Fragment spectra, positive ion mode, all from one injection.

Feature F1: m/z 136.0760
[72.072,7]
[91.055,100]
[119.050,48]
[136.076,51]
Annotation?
Ion formula C8H10NO+; adduct and structure open. It comes off at 4.7 min.
Peak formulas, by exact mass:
  91.055: C7H7+ (CH3NO lost)
  119.050: C8H7O+ (NH3 lost)
  136.076: precursor

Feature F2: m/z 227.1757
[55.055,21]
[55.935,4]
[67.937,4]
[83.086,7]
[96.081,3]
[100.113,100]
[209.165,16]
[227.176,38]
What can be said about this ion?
Ion formula C12H23N2O2+; adduct and structure open. It comes off at 4.7 min.
Peak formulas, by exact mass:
  55.055: C4H7+ (C8H16N2O2 lost)
  83.086: C6H11+ (C6H12N2O2 lost)
  100.113: C6H14N+ (C6H9NO2 lost)
  209.165: C12H21N2O+ (H2O lost)
  227.176: precursor

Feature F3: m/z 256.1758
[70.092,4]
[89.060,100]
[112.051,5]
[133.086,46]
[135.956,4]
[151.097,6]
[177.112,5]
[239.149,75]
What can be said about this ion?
pentaethylene glycol, OCCOCCOCCOCCOCCO; C10H22O6, [M+NH4]+. No standard was run. It comes off at 4.6 min.
Structure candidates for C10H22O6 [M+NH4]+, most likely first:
  pentaethylene glycol, OCCOCCOCCOCCOCCO, p=0.91
  other, p=0.09
Peak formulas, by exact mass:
  89.060: C4H9O2+ (*CCOCCO)
  133.086: C6H13O3+ (*CCOCCOCCO)
  151.097: C6H15O4+ (*OCCOCCOCCO)
  177.112: C8H17O4+ (*CCOCCOCCOCCO)

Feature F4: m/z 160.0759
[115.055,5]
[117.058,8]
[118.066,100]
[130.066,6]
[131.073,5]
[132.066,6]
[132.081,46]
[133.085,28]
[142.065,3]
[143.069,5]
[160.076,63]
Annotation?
Likely formula C10H9NO ([M+H]+, ion C10H10NO+). Class: Indoles and derivatives. It comes off at 4.6 min.
Structure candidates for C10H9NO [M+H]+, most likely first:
  Indole-3-acetaldehyde, O=CCc1c[nH]c2ccccc12, p=0.29
  other, p=0.71
Peak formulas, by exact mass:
  115.055: C9H7+ (CH3NO lost)
  118.066: C8H8N+ (C2H2O lost)
  130.066: C9H8N+ (CH2O lost)
  132.081: C9H10N+ (CO lost)
  160.076: precursor

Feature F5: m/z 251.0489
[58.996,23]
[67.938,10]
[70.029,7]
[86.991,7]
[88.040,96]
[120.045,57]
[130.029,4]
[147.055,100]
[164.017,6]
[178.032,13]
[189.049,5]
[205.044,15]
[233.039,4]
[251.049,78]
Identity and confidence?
Likely formula C11H10N2O3S ([M+H]+, ion C11H11N2O3S+). It comes off at 4.8 min.
Structure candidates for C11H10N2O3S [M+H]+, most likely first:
  O=C(O)C1CSC2(N1)C(=O)Nc1ccccc12, p=0.26
  O=C(O)C1CSC2Nc3ccccc3C(=O)N21 (in silico), p=0.09
  other, p=0.65
Peak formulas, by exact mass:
  58.996: C2H3S+ (C9H8N2O3 lost)
  70.029: C3H4NO+ (C8H7NO2S lost)
  86.991: C3H3OS+ (C8H8N2O2 lost)
  88.040: C3H6NO2+ (C8H5NOS lost)
  120.045: C7H6NO+ (C4H5NO2S lost)
  147.055: C8H7N2O+ (C3H4O2S lost)
  164.017: C8H6NOS+ (C3H5NO2 lost)
  178.032: C9H8NOS+ (C2H3NO2 lost)
  189.049: C10H9N2S+ (CH2O3 lost)
  205.044: C10H9N2OS+ (CH2O2 lost)
  233.039: C11H9N2O2S+ (H2O lost)
  251.049: precursor

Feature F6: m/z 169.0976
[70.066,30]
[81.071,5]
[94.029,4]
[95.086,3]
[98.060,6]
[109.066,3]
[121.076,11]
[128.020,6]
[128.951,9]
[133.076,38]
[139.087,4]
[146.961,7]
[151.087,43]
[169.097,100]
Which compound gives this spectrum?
Ion formula C8H13N2O2+; adduct and structure open. It comes off at 4.3 min.
Structure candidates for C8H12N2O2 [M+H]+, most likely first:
  Cyclo(-Ala-Pro), CC1N=C(O)C2CCCN2C1=O, p=0.21
  2-[5-(2-hydroxyethyl)pyrazin-2-yl]ethanol, OCCc1cnc(CCO)cn1, p=0.03
  other, p=0.76
Peak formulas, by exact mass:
  70.066: C4H8N+ (C4H5NO2 lost)
  81.071: C6H9+ (C2H4N2O2 lost)
  94.029: C5H4NO+ (C3H9NO lost)
  95.086: C7H11+ (CH2N2O2 lost)
  98.060: C5H8NO+ (C3H5NO lost)
  109.066: C7H9O+ (CH4N2O lost)
  121.076: C7H9N2+ (CH4O2 lost)
  133.076: C8H9N2+ (2 H2O lost)
  139.087: C7H11N2O+ (CH2O lost)
  151.087: C8H11N2O+ (H2O lost)
  169.097: precursor

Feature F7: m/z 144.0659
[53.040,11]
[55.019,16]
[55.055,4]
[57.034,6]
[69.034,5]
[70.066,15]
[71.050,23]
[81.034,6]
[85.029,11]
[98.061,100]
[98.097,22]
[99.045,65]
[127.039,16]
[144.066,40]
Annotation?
Ion formula C6H10NO3+; adduct and structure open. It comes off at 2.6 min.
Peak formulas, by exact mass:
  53.040: C4H5+ (C2H5NO3 lost)
  55.019: C3H3O+ (C3H7NO2 lost)
  55.055: C4H7+ (C2H3NO3 lost)
  57.034: C3H5O+ (C3H5NO2 lost)
  69.034: C4H5O+ (C2H5NO2 lost)
  70.066: C4H8N+ (C2H2O3 lost)
  71.050: C4H7O+ (C2H3NO2 lost)
  81.034: C5H5O+ (CH5NO2 lost)
  85.029: C4H5O2+ (C2H5NO lost)
  98.061: C5H8NO+ (CH2O2 lost)
  99.045: C5H7O2+ (CH3NO lost)
  127.039: C6H7O3+ (NH3 lost)
  144.066: precursor

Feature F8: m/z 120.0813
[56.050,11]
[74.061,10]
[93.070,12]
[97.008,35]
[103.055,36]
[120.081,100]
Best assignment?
Ion formula C8H10N+; adduct and structure open. It comes off at 4.1 min.
Peak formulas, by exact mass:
  56.050: C3H6N+ (C5H4 lost)
  93.070: C7H9+ (HCN lost)
  103.055: C8H7+ (NH3 lost)
  120.081: precursor

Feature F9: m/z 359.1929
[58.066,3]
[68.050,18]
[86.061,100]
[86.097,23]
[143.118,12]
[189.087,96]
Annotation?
Likely formula C15H26N4O6 ([M+H]+, ion C15H27N4O6+). It comes off at 4.4 min.
Structure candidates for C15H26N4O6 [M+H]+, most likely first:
  CC(C)CC(NC(=O)CN)C(=O)N1CC(O)CC1C(=O)NCC(=O)O (in silico), p=0.10
  CCC(C)C(NC(=O)CN)C(=O)N1CC(O)CC1C(=O)NCC(=O)O (in silico), p=0.04
  other, p=0.86
Peak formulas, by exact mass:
  68.050: C4H6N+
  86.061: C4H8NO+
  86.097: C5H12N+
  143.118: C7H15N2O+
  189.087: C7H13N2O4+ (C8H14N2O2 lost)

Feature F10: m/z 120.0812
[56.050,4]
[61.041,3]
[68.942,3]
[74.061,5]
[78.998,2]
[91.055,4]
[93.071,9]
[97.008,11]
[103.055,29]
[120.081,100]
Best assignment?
Ion formula C8H10N+; adduct and structure open. It comes off at 3.5 min.
Peak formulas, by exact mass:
  56.050: C3H6N+ (C5H4 lost)
  91.055: C7H7+ (CH3N lost)
  93.071: C7H9+ (HCN lost)
  103.055: C8H7+ (NH3 lost)
  120.081: precursor

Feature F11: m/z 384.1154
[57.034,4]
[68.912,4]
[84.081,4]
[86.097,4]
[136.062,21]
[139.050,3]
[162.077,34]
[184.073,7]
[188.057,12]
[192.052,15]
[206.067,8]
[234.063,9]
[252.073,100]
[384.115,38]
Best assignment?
[M+H]+, C14H17N5O8, O=C(O)CC(Nc1ncnc2c1ncn2C1OC(CO)C(O)C1O)C(=O)O, S-N6-succinyladenosine [level 2]. It comes off at 4.5 min.
Peak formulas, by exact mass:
  57.034: C3H5O+
  192.052: C6H10NO6+ (C8H8N4O2 lost)
  206.067: C7H12NO6+ (C7H6N4O2 lost)
  252.073: C8H14NO8+ (C6H4N4 lost)
  384.115: precursor

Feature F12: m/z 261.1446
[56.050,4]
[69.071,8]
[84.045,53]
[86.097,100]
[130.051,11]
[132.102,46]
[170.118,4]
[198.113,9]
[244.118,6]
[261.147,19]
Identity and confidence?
[M+H]+ of gamma-Glutamylleucine (C11H20N2O5); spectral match. CC(C)CC(NC(=O)CCC(N)C(=O)O)C(=O)O A positional isomer or stereoisomer could give the same spectrum. It comes off at 4.6 min.
Peak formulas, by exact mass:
  56.050: C3H6N+
  84.045: C4H6NO+ (C7H15NO4 lost)
  86.097: C5H12N+ (C6H9NO5 lost)
  130.051: C5H8NO3+ (C6H13NO2 lost)
  132.102: C6H14NO2+ (C5H7NO3 lost)
  170.118: C9H16NO2+ (C2H5NO3 lost)
  198.113: C10H16NO3+ (CH5NO2 lost)
  261.147: precursor

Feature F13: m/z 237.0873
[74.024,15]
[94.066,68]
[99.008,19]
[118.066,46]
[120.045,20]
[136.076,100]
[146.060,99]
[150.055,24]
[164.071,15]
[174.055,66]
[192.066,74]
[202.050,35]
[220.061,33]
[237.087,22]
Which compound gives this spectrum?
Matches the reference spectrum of Formylkynurenine. Formula C11H12N2O4, ion [M+H]+, structure NC(CC(=O)c1ccccc1NC=O)C(=O)O. It comes off at 4.3 min.
Peak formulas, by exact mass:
  74.024: C2H4NO2+ (C9H9NO2 lost)
  94.066: C6H8N+ (C5H5NO4 lost)
  99.008: C4H3O3+ (C7H10N2O lost)
  118.066: C8H8N+ (C3H5NO4 lost)
  120.045: C7H6NO+ (*c1ccccc1NC=O)
  136.076: C8H10NO+ (C3H3NO3 lost)
  146.060: C9H8NO+ (C2H5NO3 lost)
  150.055: C8H8NO2+ (*C(=O)c1ccccc1NC=O)
  164.071: C9H10NO2+ (*CC(=O)c1ccccc1NC=O)
  174.055: C10H8NO2+ (CH5NO2 lost)
  192.066: C10H10NO3+ (CH3NO lost)
  202.050: C11H8NO3+ (H2O + NH3 lost)
  220.061: C11H10NO4+ (NH3 lost)
  237.087: precursor

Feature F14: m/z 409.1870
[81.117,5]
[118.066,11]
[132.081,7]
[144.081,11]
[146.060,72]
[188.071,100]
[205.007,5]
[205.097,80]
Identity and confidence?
Ion formula C22H25N4O4+; adduct and structure open. Class: Indoles and derivatives. It comes off at 4.6 min.
Peak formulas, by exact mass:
  118.066: C8H8N+
  132.081: C9H10N+
  144.081: C10H10N+
  146.060: C9H8NO+

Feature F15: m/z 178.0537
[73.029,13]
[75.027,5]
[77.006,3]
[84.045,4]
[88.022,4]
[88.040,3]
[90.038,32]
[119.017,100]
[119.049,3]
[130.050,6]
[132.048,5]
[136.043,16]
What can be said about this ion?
Likely formula C6H11NO3S ([M+H]+, ion C6H12NO3S+). It comes off at 4.4 min.
Structure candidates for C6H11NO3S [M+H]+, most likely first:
  N-Acetyl-S-methyl-cysteine, CSCC(NC(C)=O)C(=O)O, p=0.38
  other, p=0.62
Peak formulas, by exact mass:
  73.029: C3H5O2+ (C3H7NOS lost)
  75.027: C3H7S+ (C3H5NO3 lost)
  90.038: C3H8NS+ (C3H4O3 lost)
  119.017: C4H7O2S+ (C2H5NO lost)
  130.050: C5H8NO3+ (CH4S lost)
  132.048: C5H10NOS+ (CH2O2 lost)
  136.043: C4H10NO2S+ (C2H2O lost)

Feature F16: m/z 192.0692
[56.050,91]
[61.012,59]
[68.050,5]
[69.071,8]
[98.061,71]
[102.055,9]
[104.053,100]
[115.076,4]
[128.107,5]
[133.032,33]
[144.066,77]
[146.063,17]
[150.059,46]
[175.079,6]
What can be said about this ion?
Neutral formula C7H13NO3S ([M+H]+); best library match N-acetyl-dl-methionine, SMILES CSCCC(N=C(C)O)C(=O)O. The isomer CCCC(=O)NC(CS)C(=O)O fits about as well. It comes off at 4.8 min.
Peak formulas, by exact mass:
  56.050: C3H6N+ (C4H8O3S lost)
  61.012: C2H5S+ (C5H9NO3 lost)
  68.050: C4H6N+ (C3H8O3S lost)
  98.061: C5H8NO+ (C2H6O2S lost)
  102.055: C4H8NO2+ (C3H6OS lost)
  104.053: C4H10NS+ (C3H4O3 lost)
  133.032: C5H9O2S+ (C2H5NO lost)
  144.066: C6H10NO3+ (CH4S lost)
  146.063: C6H12NOS+ (CH2O2 lost)
  150.059: C5H12NO2S+ (C2H2O lost)

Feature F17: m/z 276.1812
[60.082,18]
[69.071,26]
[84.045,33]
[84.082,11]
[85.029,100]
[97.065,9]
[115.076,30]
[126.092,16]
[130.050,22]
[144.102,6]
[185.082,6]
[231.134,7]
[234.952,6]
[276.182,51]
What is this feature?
Fragments are those of a acylcarnitine. Mass fits CAR 6:0;O, C13H25NO5, as [M+H]+. It comes off at 4.4 min.
Peak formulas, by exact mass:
  60.082: C3H10N+
  69.071: C5H9+
  84.045: C4H6NO+ (C9H20O4 lost)
  84.082: C5H10N+ (C8H16O5 lost)
  85.029: C4H5O2+ (C9H21NO3 lost)
  97.065: C6H9O+ (C7H17NO4 lost)
  115.076: C6H11O2+ (C7H15NO3 lost)
  126.092: C7H12NO+ (C6H14O4 lost)
  130.050: C5H8NO3+ (C8H18O2 lost)
  144.102: C7H14NO2+ (C6H12O3 lost)
  276.182: precursor

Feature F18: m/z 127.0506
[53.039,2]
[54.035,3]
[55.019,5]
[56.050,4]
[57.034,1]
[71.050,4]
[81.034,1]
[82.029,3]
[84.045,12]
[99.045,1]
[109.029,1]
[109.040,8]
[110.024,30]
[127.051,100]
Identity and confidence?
C5H6N2O2, seen as [M+H]+. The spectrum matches Thymine, Cc1cnc(O)nc1O (MSI level 2). It comes off at 4.3 min.
Peak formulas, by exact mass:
  54.035: C3H4N+ (C2H3NO2 lost)
  56.050: C3H6N+ (C2HNO2 lost)
  82.029: C4H4NO+ (CH3NO lost)
  84.045: C4H6NO+ (HNCO lost)
  109.040: C5H5N2O+ (H2O lost)
  110.024: C5H4NO2+ (NH3 lost)
  127.051: precursor

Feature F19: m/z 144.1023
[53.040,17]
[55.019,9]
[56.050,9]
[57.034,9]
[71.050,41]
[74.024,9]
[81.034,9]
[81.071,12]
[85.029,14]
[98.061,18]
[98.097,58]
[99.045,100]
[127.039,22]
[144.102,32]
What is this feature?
Ion formula C7H14NO2+; adduct and structure open. It comes off at 2.9 min.
Peak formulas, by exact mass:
  53.040: C4H5+ (C3H9NO2 lost)
  55.019: C3H3O+ (C4H11NO lost)
  56.050: C3H6N+ (C4H8O2 lost)
  57.034: C3H5O+ (C4H9NO lost)
  71.050: C4H7O+ (C3H7NO lost)
  74.024: C2H4NO2+ (C5H10 lost)
  81.034: C5H5O+ (C2H9NO lost)
  81.071: C6H9+ (CH5NO2 lost)
  85.029: C4H5O2+ (C3H9N lost)
  98.061: C5H8NO+ (C2H6O lost)
  98.097: C6H12N+ (CH2O2 lost)
  99.045: C5H7O2+ (C2H7N lost)
  144.102: precursor

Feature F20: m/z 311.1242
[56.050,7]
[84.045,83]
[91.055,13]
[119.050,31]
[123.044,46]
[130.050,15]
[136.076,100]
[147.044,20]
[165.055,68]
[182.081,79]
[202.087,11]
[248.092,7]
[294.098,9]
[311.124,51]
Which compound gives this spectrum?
Neutral formula C14H18N2O6 ([M+H]+); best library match Glutamyltyrosine, SMILES NC(CCC(O)=NC(Cc1ccc(O)cc1)C(=O)O)C(=O)O. It comes off at 4.4 min.
Peak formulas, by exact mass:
  84.045: C4H6NO+
  91.055: C7H7+ benzyl/tropylium
  119.050: C8H7O+ (C6H12N2O5 lost)
  123.044: C7H7O2+ (C7H12N2O4 lost)
  130.050: C5H8NO3+ (C9H11NO3 lost)
  136.076: C8H10NO+ tyrosine immonium
  147.044: C9H7O2+ (C5H12N2O4 lost)
  165.055: C9H9O3+ (*C(Cc1ccc(O)cc1)C(=O)O)
  182.081: C9H12NO3+ (C5H7NO3 lost)
  202.087: C12H12NO2+ (C2H7NO4 lost)
  248.092: C13H14NO4+ (CH5NO2 lost)
  294.098: C14H16NO6+ (NH3 lost)
  311.124: precursor

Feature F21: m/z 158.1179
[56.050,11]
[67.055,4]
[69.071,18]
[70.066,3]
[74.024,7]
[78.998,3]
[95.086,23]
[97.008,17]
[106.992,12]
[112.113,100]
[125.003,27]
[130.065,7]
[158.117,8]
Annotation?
Ion formula C8H16NO2+; adduct and structure open. It comes off at 4.7 min.
Structure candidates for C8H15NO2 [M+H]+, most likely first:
  2-aminooct-5-enoic acid, CCC=CCCC(N)C(=O)O, p=0.28
  5-propylpyrrolidine-2-carboxylic acid, CCCC1CCC(C(=O)O)N1, p=0.04
  other, p=0.68
Peak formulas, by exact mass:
  56.050: C3H6N+ (C5H10O2 lost)
  69.071: C5H9+ (C3H7NO2 lost)
  74.024: C2H4NO2+ (C6H12 lost)
  95.086: C7H11+ (CH5NO2 lost)
  112.113: C7H14N+ (CH2O2 lost)
  158.117: precursor

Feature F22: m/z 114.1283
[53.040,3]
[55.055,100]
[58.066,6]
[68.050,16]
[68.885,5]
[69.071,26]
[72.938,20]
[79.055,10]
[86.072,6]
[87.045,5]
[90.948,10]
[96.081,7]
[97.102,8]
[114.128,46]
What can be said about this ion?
Ion formula C7H16N+; adduct and structure open. It comes off at 4.9 min.
Peak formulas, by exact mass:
  55.055: C4H7+ (C3H9N lost)
  58.066: C3H8N+ (C4H8 lost)
  69.071: C5H9+ (C2H7N lost)
  97.102: C7H13+ (NH3 lost)
  114.128: precursor

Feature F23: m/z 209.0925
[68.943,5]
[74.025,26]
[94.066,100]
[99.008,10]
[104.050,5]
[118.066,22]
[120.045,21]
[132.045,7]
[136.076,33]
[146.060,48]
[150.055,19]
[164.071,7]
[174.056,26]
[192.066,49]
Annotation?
[M+H]+, C10H12N2O3, c1ccc(C(=O)CC(N)C(=O)O)c(N)c1, Kynurenine [level 2]. It comes off at 3.3 min.
Peak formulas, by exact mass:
  74.025: C2H4NO2+ (C8H9NO lost)
  94.066: C6H8N+ (*c1ccccc1N)
  99.008: C4H3O3+ (C6H10N2 lost)
  104.050: C7H6N+ (C3H7NO3 lost)
  118.066: C8H8N+ (C2H5NO3 lost)
  120.045: C7H6NO+ (*C(=O)c1ccccc1N)
  132.045: C8H6NO+ (C2H7NO2 lost)
  136.076: C8H10NO+ (*CC(=O)c1ccccc1N)
  146.060: C9H8NO+ (CH5NO2 lost)
  150.055: C8H8NO2+ (C2H5NO lost)
  164.071: C9H10NO2+ (CH3NO lost)
  174.056: C10H8NO2+ (H2O + NH3 lost)
  192.066: C10H10NO3+ (NH3 lost)

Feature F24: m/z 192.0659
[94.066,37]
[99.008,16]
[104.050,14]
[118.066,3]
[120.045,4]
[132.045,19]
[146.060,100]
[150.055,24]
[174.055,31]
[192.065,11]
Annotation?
Ion formula C10H10NO3+; adduct and structure open. It comes off at 3.3 min.
Peak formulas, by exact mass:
  94.066: C6H8N+ (C4H2O3 lost)
  99.008: C4H3O3+ (C6H7N lost)
  104.050: C7H6N+ (C3H4O3 lost)
  120.045: C7H6NO+ (C3H4O2 lost)
  132.045: C8H6NO+ (C2H4O2 lost)
  146.060: C9H8NO+ (CH2O2 lost)
  150.055: C8H8NO2+ (C2H2O lost)
  174.055: C10H8NO2+ (H2O lost)
  192.065: precursor

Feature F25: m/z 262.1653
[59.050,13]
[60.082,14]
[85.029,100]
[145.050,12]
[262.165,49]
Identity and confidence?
Lipid: CAR 5:0;O (C12H23NO5, [M+H]+). The places of the oxygens and of any double bond are not determined. It comes off at 2.7 min.
Peak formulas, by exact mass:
  59.050: C3H7O+
  60.082: C3H10N+
  85.029: C4H5O2+ (C8H19NO3 lost)
  145.050: C6H9O4+ (C6H15NO lost)
  262.165: precursor

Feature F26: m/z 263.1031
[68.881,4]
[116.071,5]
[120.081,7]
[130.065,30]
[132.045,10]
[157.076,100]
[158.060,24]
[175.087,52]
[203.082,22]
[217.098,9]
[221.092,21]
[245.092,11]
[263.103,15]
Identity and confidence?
Likely formula C13H14N2O4 ([M+H]+, ion C13H15N2O4+). It comes off at 4.9 min.
Structure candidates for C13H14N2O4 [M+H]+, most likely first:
  CC(=O)N1C(C(=O)O)CC2(O)c3ccccc3NC12, p=0.40
  2-acetamido-3-(2-oxo-1,3-dihydroindol-3-yl)propanoic acid, CC(=O)NC(CC1C(=O)Nc2ccccc21)C(=O)O, p=0.16
  other, p=0.44
Peak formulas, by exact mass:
  116.071: C5H10NO2+ (C8H5NO2 lost)
  120.081: C8H10N+ (C5H5NO4 lost)
  130.065: C9H8N+ (C4H7NO4 lost)
  132.045: C8H6NO+ (C5H9NO3 lost)
  157.076: C10H9N2+ (C3H6O4 lost)
  158.060: C10H8NO+ (C3H7NO3 lost)
  175.087: C10H11N2O+ (C3H4O3 lost)
  203.082: C11H11N2O2+ (C2H4O2 lost)
  217.098: C12H13N2O2+ (CH2O2 lost)
  221.092: C11H13N2O3+ (C2H2O lost)
  245.092: C13H13N2O3+ (H2O lost)
  263.103: precursor

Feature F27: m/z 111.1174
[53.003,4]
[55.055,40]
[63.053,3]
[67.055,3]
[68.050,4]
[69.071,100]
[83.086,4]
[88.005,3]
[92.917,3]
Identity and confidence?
Ion formula C8H15+; adduct and structure open. It comes off at 5.1 min.
Peak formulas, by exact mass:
  55.055: C4H7+ (C4H8 lost)
  69.071: C5H9+ (C3H6 lost)

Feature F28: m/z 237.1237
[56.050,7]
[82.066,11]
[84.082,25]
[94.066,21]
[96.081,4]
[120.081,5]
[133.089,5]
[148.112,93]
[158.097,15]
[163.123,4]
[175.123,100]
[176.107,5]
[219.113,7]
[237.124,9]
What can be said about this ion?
Ion formula C12H17N2O3+; adduct and structure open. It comes off at 4.5 min.
Peak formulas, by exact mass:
  56.050: C3H6N+ (C9H11NO3 lost)
  82.066: C5H8N+ (C7H9NO3 lost)
  84.082: C5H10N+ (C7H7NO3 lost)
  94.066: C6H8N+ (C6H9NO3 lost)
  96.081: C6H10N+ (C6H7NO3 lost)
  120.081: C8H10N+ (C4H7NO3 lost)
  148.112: C10H14N+ (C2H3NO3 lost)
  158.097: C11H12N+ (CH5NO3 lost)
  163.123: C10H15N2+ (C2H2O3 lost)
  175.123: C11H15N2+ (CH2O3 lost)
  219.113: C12H15N2O2+ (H2O lost)
  237.124: precursor

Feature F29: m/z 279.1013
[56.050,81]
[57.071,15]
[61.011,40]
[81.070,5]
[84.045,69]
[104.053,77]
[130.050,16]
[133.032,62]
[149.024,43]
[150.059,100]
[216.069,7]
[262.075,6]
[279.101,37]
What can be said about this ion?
Level 2: gamma-Glutamylmethionine | C10H18N2O5S | [M+H]+ | CSCCC(NC(=O)CCC(N)C(=O)O)C(=O)O. It comes off at 3.9 min.
Peak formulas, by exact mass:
  56.050: C3H6N+
  61.011: C2H5S+
  84.045: C4H6NO+ (C6H13NO4S lost)
  104.053: C4H10NS+ (C6H9NO5 lost)
  130.050: C5H8NO3+ (*C(=O)CCC(N)C(=O)O)
  133.032: C5H9O2S+ (*C(CCSC)C(=O)O)
  150.059: C5H12NO2S+ (*NC(CCSC)C(=O)O)
  262.075: C10H16NO5S+ (NH3 lost)
  279.101: precursor

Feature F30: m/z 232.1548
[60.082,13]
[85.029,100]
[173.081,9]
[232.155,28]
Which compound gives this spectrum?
Fragments are those of a acylcarnitine. Mass fits CAR 4:0, C11H21NO4, as [M+H]+. It comes off at 4.4 min.
Peak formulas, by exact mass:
  60.082: C3H10N+ (C8H12O4 lost)
  85.029: C4H5O2+ (C7H17NO2 lost)
  173.081: C8H13O4+ (C3H9N lost)
  232.155: precursor

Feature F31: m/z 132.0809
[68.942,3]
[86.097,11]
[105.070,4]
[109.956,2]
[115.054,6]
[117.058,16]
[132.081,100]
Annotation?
Ion formula C9H10N+; adduct and structure open. It comes off at 4.6 min.
Peak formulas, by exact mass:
  105.070: C8H9+ (HCN lost)
  115.054: C9H7+ (NH3 lost)
  117.058: C8H7N+•
  132.081: precursor

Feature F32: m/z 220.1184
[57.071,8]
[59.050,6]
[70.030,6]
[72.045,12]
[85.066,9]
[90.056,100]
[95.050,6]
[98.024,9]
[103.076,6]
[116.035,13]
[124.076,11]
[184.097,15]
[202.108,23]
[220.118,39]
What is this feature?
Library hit: pantothenic acid; C9H17NO5; [M+H]+; N(CCC(=O)O)C(=O)C(O)C(C)(C)CO. It comes off at 4.4 min.
Peak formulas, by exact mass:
  57.071: C4H9+ (C5H9NO5 lost)
  59.050: C3H7O+ (C6H11NO4 lost)
  70.030: C3H4NO+ (C6H14O4 lost)
  72.045: C3H6NO+ (C6H12O4 lost)
  85.066: C5H9O+ (C4H9NO4 lost)
  90.056: C3H8NO2+ (C6H10O3 lost)
  95.050: C6H7O+ (C3H11NO4 lost)
  98.024: C4H4NO2+ (C5H14O3 lost)
  103.076: C5H11O2+ (*C(O)C(C)(C)CO)
  116.035: C4H6NO3+ (*C(=O)NCCC(=O)O)
  124.076: C7H10NO+ (C2H8O4 lost)
  184.097: C9H14NO3+ (2 H2O lost)
  202.108: C9H16NO4+ (H2O lost)
  220.118: precursor

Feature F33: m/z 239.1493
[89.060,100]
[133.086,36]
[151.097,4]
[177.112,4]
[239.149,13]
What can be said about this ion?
Ion formula C10H23O6+; adduct and structure open. It comes off at 4.6 min.
Peak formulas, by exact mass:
  89.060: C4H9O2+ (C6H14O4 lost)
  133.086: C6H13O3+ (C4H10O3 lost)
  239.149: precursor

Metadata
Source: Mus musculus domesticus
Mass spectrometer: Q Exactive
Material: serum
Dataset: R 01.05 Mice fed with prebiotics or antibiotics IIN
Tags: Mice serum, antibiotics, prebiotics
Accession: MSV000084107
